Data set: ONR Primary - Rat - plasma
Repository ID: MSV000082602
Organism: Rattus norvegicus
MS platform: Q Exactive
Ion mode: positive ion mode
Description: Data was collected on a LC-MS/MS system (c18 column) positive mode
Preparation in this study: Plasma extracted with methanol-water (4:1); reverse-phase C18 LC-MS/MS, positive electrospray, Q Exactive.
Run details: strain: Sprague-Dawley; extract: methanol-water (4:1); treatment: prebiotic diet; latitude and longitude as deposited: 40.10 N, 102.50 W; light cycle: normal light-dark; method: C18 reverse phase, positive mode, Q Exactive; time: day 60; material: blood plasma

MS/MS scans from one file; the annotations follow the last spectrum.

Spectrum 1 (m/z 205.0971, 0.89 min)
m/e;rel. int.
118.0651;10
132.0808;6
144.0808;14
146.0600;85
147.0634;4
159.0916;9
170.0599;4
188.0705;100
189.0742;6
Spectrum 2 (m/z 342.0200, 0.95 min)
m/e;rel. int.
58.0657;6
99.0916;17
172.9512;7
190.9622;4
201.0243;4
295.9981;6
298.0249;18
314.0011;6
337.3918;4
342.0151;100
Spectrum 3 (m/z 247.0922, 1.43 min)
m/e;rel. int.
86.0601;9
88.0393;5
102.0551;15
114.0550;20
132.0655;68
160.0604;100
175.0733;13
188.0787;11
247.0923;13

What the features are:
1 (205.0971): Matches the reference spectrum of Tryptophan. Formula C11H12N2O2, ion [M+H]+, structure NC(Cc1c[nH]c2ccccc12)C(=O)O. Could also be O=C(O)CNCc1c[nH]c2ccccc12.
Peak formulas, by exact mass: 118.0651: C8H8N+ (C3H5NO2 lost); 132.0808: C9H10N+ (C2H3NO2 lost); 144.0808: C10H10N+ (CH3NO2 lost); 146.0600: C9H8NO+ (C2H5NO lost); 159.0916: C10H11N2+ (CH2O2 lost); 170.0599: C11H8NO+ (H2O + NH3 lost); 188.0705: C11H10NO2+ (NH3 lost)
2 (342.0200): No annotation.
3 (247.0922): The ion is C9H15N2O6+. Confidence 1.00.
Structure candidates, most likely first: O=C(O)CN(CO)CCN(CC(=O)O)CC(=O)O as [M+H-H2O]+ (0.17); C=[N+](CCN(CC(=O)O)CC(=O)O)CC(=O)O as [M]+ (0.06); something else (0.77)
Peak formulas, by exact mass: 86.0601: C4H8NO+ (C5H7NO5 lost); 88.0393: C3H6NO2+ (C6H9NO4 lost); 102.0551: C4H8NO2+ (C5H7NO4 lost); 114.0550: C5H8NO2+ (C4H7NO4 lost); 132.0655: C5H10NO3+ (C4H5NO3 lost); 160.0604: C6H10NO4+ (C3H5NO2 lost); 247.0923: C9H15N2O6+ (precursor)
